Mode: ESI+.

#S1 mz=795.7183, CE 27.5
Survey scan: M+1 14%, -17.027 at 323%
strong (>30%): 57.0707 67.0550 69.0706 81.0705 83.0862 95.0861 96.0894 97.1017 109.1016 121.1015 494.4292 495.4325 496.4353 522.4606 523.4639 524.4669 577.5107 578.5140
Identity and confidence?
Composition C48H95N2O6+; not identified further. This ion alone may not settle the call. (p = 0.97). Retention time: 1093 s.
Fragment ions: 57.0707 = C4H9+; 67.0550 = C5H7+; 69.0706 = C5H9+; 81.0705 = C6H9+; 83.0862 = C6H11+; 95.0861 = C7H11+; 97.1017 = C7H13+; 109.1016 = C8H13+; 577.5107 = C36H67NO4+•

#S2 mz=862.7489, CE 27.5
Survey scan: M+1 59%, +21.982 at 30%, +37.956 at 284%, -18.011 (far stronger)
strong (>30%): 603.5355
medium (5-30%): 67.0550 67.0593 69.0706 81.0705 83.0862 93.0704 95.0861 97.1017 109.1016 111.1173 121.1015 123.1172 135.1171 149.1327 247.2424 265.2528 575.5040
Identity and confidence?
Composition C53H100NO7+; not identified further. This ion alone may not settle the call. (p = 0.95). Retention time: 1094 s.
Fragment ions: 67.0550 = C5H7+; 69.0706 = C5H9+; 81.0705 = C6H9+; 83.0862 = C6H11+; 93.0704 = C7H9+; 95.0861 = C7H11+; 97.1017 = C7H13+; 109.1016 = C8H13+; 111.1173 = C8H15+; 247.2424 = C18H31+; 603.5355 = C39H71O4+

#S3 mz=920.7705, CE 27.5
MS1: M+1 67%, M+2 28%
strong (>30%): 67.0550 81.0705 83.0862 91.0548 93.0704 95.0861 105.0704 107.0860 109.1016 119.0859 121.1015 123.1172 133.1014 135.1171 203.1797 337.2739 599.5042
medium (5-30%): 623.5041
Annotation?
triacylglycerol; TG 56:8; C59H98O6; [M+NH4]+. Sum composition; the individual chains are not resolved. Retention time: 1095 s.
Fragment ions: 67.0550 = C5H7+; 81.0705 = C6H9+; 83.0862 = C6H11+; 91.0548 = C7H7+; 93.0704 = C7H9+; 95.0861 = C7H11+; 105.0704 = C8H9+; 107.0860 = C8H11+; 109.1016 = C8H13+; 119.0859 = C9H11+; 133.1014 = C10H13+; 203.1797 = C15H23+; 599.5042 = C39H67O4+

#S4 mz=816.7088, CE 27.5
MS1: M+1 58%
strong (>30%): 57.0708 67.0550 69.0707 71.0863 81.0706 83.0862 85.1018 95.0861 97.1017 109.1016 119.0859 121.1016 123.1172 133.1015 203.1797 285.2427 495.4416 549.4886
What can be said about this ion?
Level 3: TG 48:4 | C51H90O6 | [M+NH4]+. Retention time: 1096 s.
Fragment ions: 57.0708 = C4H9+; 67.0550 = C5H7+; 69.0707 = C5H9+; 71.0863 = C5H11+; 81.0706 = C6H9+; 83.0862 = C6H11+; 85.1018 = C6H13+; 95.0861 = C7H11+; 97.1017 = C7H13+; 109.1016 = C8H13+; 119.0859 = C9H11+; 133.1015 = C10H13+; 203.1797 = C15H23+; 495.4416 = C31H59O4+; 549.4886 = C35H65O4+

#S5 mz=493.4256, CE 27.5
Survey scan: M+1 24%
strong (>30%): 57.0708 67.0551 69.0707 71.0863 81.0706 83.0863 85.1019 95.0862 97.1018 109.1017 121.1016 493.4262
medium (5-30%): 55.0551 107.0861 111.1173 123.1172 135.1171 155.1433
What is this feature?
Composition C31H57O4+; not identified further. Likely class: Glycerolipids. Possibly formed in the source. (p = 1.00). Retention time: 1099 s.
Fragment ions: 55.0551 = C4H7+; 57.0708 = C4H9+; 67.0551 = C5H7+; 69.0707 = C5H9+; 71.0863 = C5H11+; 81.0706 = C6H9+; 83.0863 = C6H11+; 85.1019 = C6H13+; 95.0862 = C7H11+; 97.1018 = C7H13+; 107.0861 = C8H11+; 109.1017 = C8H13+; 111.1173 = C8H15+; 155.1433 = C10H19O+; 493.4262 = C31H57O4+ precursor

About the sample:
Source: Homo sapiens
Acquired on: Thermo Q Exactive Orbitrap
This injection: material: adipose tissue; extract: hexane phase (neutral lipids); clinical group: healthy; sample source: Gluteal WAT; chromatography: Reversed phase; Thermo Accucore C18 (150 x 2.1mm,2.6um); extraction phase: HEX
Dataset: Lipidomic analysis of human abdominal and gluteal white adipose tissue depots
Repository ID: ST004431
